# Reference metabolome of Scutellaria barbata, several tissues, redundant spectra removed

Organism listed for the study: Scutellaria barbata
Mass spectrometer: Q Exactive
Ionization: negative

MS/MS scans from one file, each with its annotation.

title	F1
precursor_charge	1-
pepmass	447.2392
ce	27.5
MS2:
pk 87.045 100 [C4H7O2-]
pk 115.040 52 [C5H7O3-]
pk 59.014 4
pk 285.041 2
pk 349.203 2
pk 96.960 2
pk 88.049 2
pk 419.244 2
pk 284.034 1
pk 71.014 1
pk 116.044 1
pk 73.030 1
pk 300.892 1
pk 71.050 1
pk 78.959 1
Assignment: Likely formula C25H36O7 ([M-H]-, ion C25H35O7-).

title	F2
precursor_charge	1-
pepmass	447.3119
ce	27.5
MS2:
pk 59.014 100 [C2H3O2-]
pk 81.035 6 [C5H5O-]
pk 99.045 4
pk 84.022 2
pk 71.050 1
pk 87.045 1
Assignment: Ion formula probably C27H43O5-.

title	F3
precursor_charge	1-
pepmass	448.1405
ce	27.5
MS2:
pk 270.077 100 [C15H12NO4- loss of C10H10O3]
pk 242.083 37 [C14H12NO3-]
pk 448.139 11 [C25H22NO7- (precursor)]
pk 271.081 8
pk 165.007 7
pk 374.104 6 [C22H16NO5- loss of C3H6O2]
pk 135.033 5
pk 151.028 5
pk 134.025 4 [C7H4NO2-]
pk 269.069 4
pk 65.998 4
pk 177.056 4
pk 110.025 3
pk 192.030 3
pk 123.033 3
pk 136.004 3
pk 78.959 3
pk 138.020 3
pk 93.035 2
pk 243.086 2
pk 280.062 2
pk 226.087 2
pk 166.015 2
pk 109.017 2
pk 228.067 2
pk 200.072 2
pk 121.017 1
pk 120.009 1
pk 96.009 1
pk 145.030 1
pk 268.062 1
pk 375.108 1
pk 149.001 1
Assignment: Likely formula C25H23NO7 ([M-H]-, ion C25H22NO7-).

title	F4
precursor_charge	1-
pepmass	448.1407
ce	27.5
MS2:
pk 270.077 100 [C15H12NO4- loss of C10H10O3]
pk 242.082 38 [C14H12NO3-]
pk 448.139 11 [C25H22NO7- (precursor)]
pk 271.081 7
pk 374.104 6 [C22H16NO5- loss of C3H6O2]
pk 135.033 5
pk 165.007 5
pk 78.959 4
pk 151.028 4
pk 123.033 4
pk 134.025 4
pk 269.069 4
pk 110.025 3
pk 243.086 3
pk 136.004 3
pk 177.056 3
pk 280.062 3
pk 93.035 3
pk 192.031 3
pk 65.999 2
pk 226.088 2
pk 109.017 2
pk 138.020 2
pk 166.014 2
pk 120.009 2
pk 149.001 1
pk 252.068 1
pk 228.067 1
pk 268.061 1
pk 121.017 1
pk 200.072 1
pk 80.975 1
pk 122.025 1
pk 272.065 1
pk 385.179 1
Assignment: Likely formula C25H23NO7 ([M-H]-, ion C25H22NO7-).

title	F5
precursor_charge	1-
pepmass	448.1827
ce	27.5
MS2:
pk 61.988 100
pk 59.014 10 [C2H3O2-]
pk 135.045 8 [C8H7O2-]
pk 413.085 7
pk 71.014 2
pk 371.075 2
pk 113.025 2
pk 76.980 2
pk 101.025 2
pk 73.030 1
pk 125.025 1
pk 161.046 1
Assignment: The ion is best explained as C19H30NO11-.

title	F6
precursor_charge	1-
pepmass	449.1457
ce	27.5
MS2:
pk 449.146 100 [C22H25O10- (precursor)]
pk 167.035 71 [C8H7O4-]
pk 123.045 32 [C7H7O2-]
pk 209.046 22 [C10H9O5-]
pk 59.014 16 [C2H3O2-]
pk 151.004 14
pk 195.030 12 [C9H7O5-]
pk 108.022 10 [C6H4O2-•]
pk 255.051 10 [C11H11O7- loss of C11H14O3]
pk 152.012 10 [C7H4O4-•]
pk 91.019 9
pk 119.050 9 [C8H7O-]
pk 153.020 8 [C7H5O4-]
pk 107.014 8
pk 71.014 8 [C3H3O2-]
pk 287.056 7 [C15H11O6- loss of C7H14O4]
pk 109.030 5 [C6H5O2-]
pk 135.045 5 [C8H7O2-]
pk 89.025 5 [C3H5O3-]
pk 166.027 5
pk 269.066 4
pk 181.051 4 [C9H9O4-]
pk 113.025 3 [C5H5O3-]
pk 85.030 3 [C4H5O2-]
pk 101.024 3 [C4H5O3-]
pk 168.038 3
pk 286.043 3
pk 125.025 3 [C6H5O3-]
pk 81.035 3
pk 95.014 3
pk 123.009 2
pk 194.022 2
pk 239.057 2
pk 137.061 2
pk 65.003 2
pk 285.040 1
Assignment: Likely formula C22H26O10 ([M-H]-, ion C22H25O10-). Class: Tannins.
Candidates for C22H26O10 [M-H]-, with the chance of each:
- 0.24 COc1cc(C(=O)OCC2OC(OCCc3ccc(O)cc3)C(O)C(O)C2O)ccc1O (in silico)
- 0.76 other

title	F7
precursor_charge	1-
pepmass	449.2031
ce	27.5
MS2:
pk 269.140 100 [C14H21O5- loss of C6H12O6]
pk 59.014 87 [C2H3O2-]
pk 449.203 50 [C20H33O11- (precursor)]
pk 209.119 28 [C12H17O3-]
pk 71.014 18 [C3H3O2-]
pk 89.024 15 [C3H5O3-]
pk 207.140 10 [C13H19O2-]
pk 99.045 9 [C5H7O2-]
pk 270.143 9
pk 225.150 8 [C13H21O3-]
pk 101.025 6 [C4H5O3-]
pk 113.025 6 [C5H5O3-]
pk 165.128 5 [C11H17O-]
pk 251.129 5 [C14H19O4- loss of C6H14O7]
pk 119.035 5 [C4H7O4-]
pk 57.035 2
pk 85.030 2
pk 210.122 2
pk 189.129 1
pk 83.014 1
pk 287.151 1
pk 95.014 1
pk 109.066 1
pk 72.993 1
pk 179.056 1
pk 270.172 1
Assignment: The ion is C20H33O11-.

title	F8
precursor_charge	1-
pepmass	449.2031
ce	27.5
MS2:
pk 269.140 100 [C14H21O5- loss of C6H12O6]
pk 59.014 87 [C2H3O2-]
pk 449.203 50 [C20H33O11- (precursor)]
pk 209.119 28 [C12H17O3-]
pk 71.014 18 [C3H3O2-]
pk 89.024 15 [C3H5O3-]
pk 207.140 10 [C13H19O2-]
pk 99.045 9 [C5H7O2-]
pk 270.143 9
pk 225.150 8 [C13H21O3-]
pk 101.025 6 [C4H5O3-]
pk 113.025 6 [C5H5O3-]
pk 165.128 5 [C11H17O-]
pk 251.129 5 [C14H19O4- loss of C6H14O7]
pk 119.035 5 [C4H7O4-]
pk 57.035 2
pk 85.030 2
pk 210.122 2
pk 189.129 1
pk 83.014 1
pk 287.151 1
pk 95.014 1
pk 109.066 1
pk 72.993 1
pk 179.056 1
pk 270.172 1
Assignment: The ion is C20H33O11-.

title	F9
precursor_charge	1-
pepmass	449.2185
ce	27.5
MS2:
pk 59.014 100 [C2H3O2-]
pk 273.150 20 [C17H21O3- loss of C7H12O5]
pk 163.077 10 [C10H11O2-]
pk 389.197 7 [C22H29O6- loss of C2H4O2]
pk 85.030 5 [C4H5O2-]
pk 329.176 4 [C20H25O4- loss of C4H8O4]
pk 73.029 3
pk 119.087 3
pk 87.045 3
pk 274.154 2
pk 255.139 2
pk 311.164 2
pk 97.030 1
pk 108.022 1
pk 109.030 1
pk 152.996 1
pk 229.160 1
pk 125.025 1
pk 115.041 1
Assignment: Likely formula C24H34O8 ([M-H]-, ion C24H33O8-).

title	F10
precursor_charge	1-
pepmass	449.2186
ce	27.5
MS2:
pk 59.014 100 [C2H3O2-]
pk 389.198 49 [C22H29O6- loss of C2H4O2]
pk 152.996 35
pk 122.025 28
pk 113.025 23 [C5H5O3-]
pk 78.959 21
pk 301.183 9
pk 155.035 8 [C7H7O4-]
pk 217.003 8
pk 90.887 8
pk 61.988 7
pk 55.961 7
pk 156.893 7
pk 323.688 6
pk 57.034 6 [C3H5O-]
Assignment: The ion is C24H33O8-.

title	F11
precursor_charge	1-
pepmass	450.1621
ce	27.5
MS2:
pk 61.988 100
pk 387.166 34
pk 135.045 25 [C8H7O2-]
pk 59.014 23 [C2H3O2-]
pk 136.048 11
pk 71.014 7 [C3H3O2-]
pk 89.025 7 [C3H5O3-]
pk 101.024 4 [C4H5O3-]
pk 388.169 3
pk 207.103 3
pk 131.035 3
pk 113.024 2
pk 163.112 2
pk 85.030 2
pk 191.056 2
pk 356.122 2
pk 119.035 2
pk 167.035 1
pk 73.029 1
pk 374.133 1
pk 418.122 1
pk 241.238 1
pk 385.951 1
Assignment: The ion is best explained as C18H28NO12-.

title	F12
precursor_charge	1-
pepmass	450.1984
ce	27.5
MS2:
pk 61.988 100
pk 59.014 7 [C2H3O2-]
pk 113.025 5 [C5H5O3-]
pk 85.030 3
pk 203.072 3
pk 71.014 3
pk 147.081 2
pk 96.960 2
pk 161.061 2
pk 101.025 2
pk 275.057 1
pk 72.993 1
pk 167.036 1
pk 175.077 1
pk 79.958 1
pk 89.025 1
pk 175.025 1
pk 99.009 1
pk 117.035 1
Assignment: Precursor ion composition C19H32NO11-; no structure assigned.

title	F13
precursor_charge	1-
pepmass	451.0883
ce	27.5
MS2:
pk 113.025 100 [C5H5O3-]
pk 85.030 50 [C4H5O2-]
pk 203.071 48 [C12H11O3-]
pk 147.082 24 [C10H11O-]
pk 161.061 23 [C10H9O2-]
pk 71.014 19 [C3H3O2-]
pk 175.025 17 [C6H7O6-]
pk 59.014 17 [C2H3O2-]
pk 117.035 16 [C8H5O-]
pk 131.050 16 [C9H7O-]
pk 275.056 15 [C14H11O6- loss of C6H8O6]
pk 175.076 14 [C11H11O2-]
pk 95.014 13 [C5H3O2-]
pk 72.993 12 [C2HO3-]
pk 231.066 8 [C13H11O4-]
pk 57.035 7 [C3H5O-]
pk 133.015 5 [C4H5O5-]
pk 159.081 5 [C11H11O-]
pk 133.066 5 [C9H9O-]
pk 83.014 5 [C4H3O2-]
pk 96.960 5
pk 61.988 5
pk 187.040 4 [C11H7O3-]
pk 126.020 4
pk 157.066 4 [C11H9O-]
pk 257.046 4 [C14H9O5- loss of C6H10O7]
pk 89.024 4
pk 103.004 4
pk 193.035 3
pk 99.009 3
pk 112.988 3
pk 204.075 3
pk 115.055 3
pk 201.056 3
pk 185.062 3
pk 188.048 3
Assignment: Likely formula C20H20O12 ([M-H]-, ion C20H19O12-).

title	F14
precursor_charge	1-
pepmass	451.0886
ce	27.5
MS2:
pk 113.025 100 [C5H5O3-]
pk 85.030 59 [C4H5O2-]
pk 203.072 48 [C12H11O3-]
pk 59.014 41 [C2H3O2-]
pk 161.061 25 [C10H9O2-]
pk 147.082 24 [C10H11O-]
pk 71.014 24 [C3H3O2-]
pk 175.025 20 [C6H7O6-]
pk 175.077 19 [C11H11O2-]
pk 275.057 18 [C14H11O6- loss of C6H8O6]
pk 117.035 16 [C8H5O-]
pk 131.050 16 [C9H7O-]
pk 95.014 14 [C5H3O2-]
pk 72.993 13 [C2HO3-]
pk 101.025 10 [C4H5O3-]
pk 231.067 10 [C13H11O4-]
pk 89.025 9 [C3H5O3-]
pk 409.172 7
pk 57.035 7 [C3H5O-]
pk 167.035 7 [C8H7O4-]
pk 83.014 7 [C4H3O2-]
pk 123.009 7
pk 311.078 7 [C14H15O8- loss of C6H4O4]
pk 124.017 6
pk 73.030 6 [C3H5O2-]
pk 87.009 5 [C3H3O3-]
pk 161.046 5 [C6H9O5-]
pk 69.034 5 [C4H5O-]
pk 96.960 4
pk 99.009 4 [C4H3O3-]
pk 179.056 4 [C6H11O6-]
pk 109.029 4 [C6H5O2-]
pk 125.025 4 [C6H5O3-]
pk 159.082 4 [C11H11O-]
pk 55.019 4
pk 157.066 4
Assignment: Likely formula C20H20O12 ([M-H]-, ion C20H19O12-).

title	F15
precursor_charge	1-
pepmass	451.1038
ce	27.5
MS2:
pk 237.056 100 [C15H9O3-]
pk 313.072 90 [C17H13O6- loss of C7H6O3]
pk 281.046 69 [C16H9O5- loss of C8H10O4]
pk 63.024 37 [C5H3-]
pk 253.051 35 [C15H9O4- loss of C9H10O5]
pk 165.071 33 [C13H9-]
pk 83.014 32 [C4H3O2-]
pk 161.025 32 [C9H5O3-]
pk 117.035 30 [C8H5O-]
pk 135.045 28 [C8H7O2-]
pk 229.051 26 [C13H9O4-]
pk 195.045 26 [C13H7O2-]
pk 159.045 25 [C10H7O2-]
pk 433.093 24 [C24H17O8- loss of H2O]
pk 134.038 22 [C8H6O2-•]
pk 271.061 20 [C15H11O5- loss of C9H8O4]
pk 177.056 19 [C10H9O3-]
pk 193.066 19 [C14H9O-]
pk 211.076 18 [C14H11O2-]
pk 209.061 16 [C14H9O2-]
pk 171.045 14 [C11H7O2-]
pk 158.037 11 [C10H6O2-•]
pk 239.035 10
pk 419.078 10 [C23H15O8- loss of CH4O]
pk 401.067 9 [C23H13O7- loss of CH6O2]
pk 314.077 9
pk 238.059 8
pk 451.104 8 [C24H19O9- (precursor)]
pk 167.050 8 [C12H7O-]
pk 199.076 8 [C13H11O2-]
pk 141.035 8
pk 285.078 7
pk 153.071 7 [C12H9-]
pk 241.087 7 [C15H13O3-]
pk 269.082 7 [C16H13O4- loss of C8H6O5]
pk 133.030 7 [C8H5O2-]
Assignment: Likely formula C24H20O9 ([M-H]-, ion C24H19O9-).
Candidates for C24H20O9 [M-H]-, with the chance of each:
- 0.16 Cinchonain-Ib, O=C1CC(c2ccc(O)c(O)c2)c2c(cc(O)c3c2OC(c2ccc(O)c(O)c2)C(O)C3)O1
- 0.84 other

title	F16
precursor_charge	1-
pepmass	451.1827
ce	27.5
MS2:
pk 72.993 100 [C2HO3-]
pk 267.072 71 [C9H15O9- loss of C10H16O3]
pk 59.014 36 [C2H3O2-]
pk 71.014 32 [C3H3O2-]
pk 89.025 31 [C3H5O3-]
pk 99.009 16 [C4H3O3-]
pk 119.050 13 [C8H7O-]
pk 101.025 12 [C4H5O3-]
pk 113.025 11 [C5H5O3-]
pk 85.030 10 [C4H5O2-]
pk 75.009 7 [C2H3O3-]
pk 117.020 7 [C4H5O4-]
pk 161.045 5 [C6H9O5-]
pk 73.029 5 [C3H5O2-]
pk 323.062 5 [C11H15O11- loss of C8H16O]
pk 289.166 5 [C14H25O6- loss of C5H6O6]
pk 135.046 4 [C8H7O2-]
pk 268.075 4
pk 149.046 4
pk 215.002 3
pk 131.035 3
pk 83.014 3
pk 95.014 2
pk 119.035 2
pk 87.009 1
pk 136.049 1
pk 61.988 1
pk 55.019 1
pk 371.113 1
pk 57.035 1
pk 191.109 1
pk 133.030 1
pk 109.029 1
pk 117.035 1
pk 159.030 1
pk 187.076 1
Assignment: Ion formula probably C19H31O12-.

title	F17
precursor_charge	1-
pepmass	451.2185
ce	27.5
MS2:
pk 71.014 100 [C3H3O2-]
pk 101.025 80 [C4H5O3-]
pk 59.014 73 [C2H3O2-]
pk 113.025 52 [C5H5O3-]
pk 85.030 51 [C4H5O2-]
pk 451.219 50 [C20H35O11- (precursor)]
pk 161.046 43 [C6H9O5-]
pk 289.166 35 [C14H25O6- loss of C6H10O5]
pk 73.030 33 [C3H5O2-]
pk 89.025 21 [C3H5O3-]
pk 83.014 17 [C4H3O2-]
pk 99.009 12 [C4H3O3-]
pk 95.014 9 [C5H3O2-]
pk 55.019 9 [C3H3O-]
pk 57.034 8 [C3H5O-]
pk 159.030 8 [C6H7O5-]
pk 119.035 7 [C4H7O4-]
pk 143.035 6 [C6H7O4-]
pk 87.009 5 [C3H3O3-]
pk 125.025 5 [C6H5O3-]
pk 97.030 4
pk 290.169 3
pk 129.019 3
pk 221.067 2
pk 102.028 2
pk 131.035 2
pk 58.006 2
pk 75.009 2
pk 127.113 2
pk 81.034 1
pk 179.057 1
pk 69.035 1
pk 86.033 1
pk 130.898 1
Assignment: The ion is C20H35O11-.

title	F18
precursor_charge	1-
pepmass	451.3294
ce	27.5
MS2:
pk 451.329 100 [C24H43N4O4- (precursor)]
pk 83.050 27 [C5H7O-]
pk 225.161 13 [C12H21N2O2-]
pk 81.035 9 [C5H5O-]
pk 433.319 6 [C24H41N4O3- loss of H2O]
pk 224.177 5 [C12H22N3O-]
pk 333.230 4 [C18H29N4O2- loss of C6H14O2]
pk 207.151 4 [C12H19N2O-]
pk 125.072 3 [C6H9N2O-]
pk 143.083 2 [C6H11N2O2-]
pk 242.188 2 [C12H24N3O2-]
pk 324.265 2
pk 367.272 1 [C19H35N4O3- loss of C5H8O]
pk 108.046 1 [C6H6NO-]
pk 351.241 1 [C18H31N4O3- loss of C6H12O]
pk 434.325 1
pk 82.066 1
pk 107.062 1
pk 226.163 1
pk 84.054 1
pk 250.156 1
pk 290.225 1
pk 309.219 1
Assignment: The ion is C24H43N4O4-. Class: Lactams.
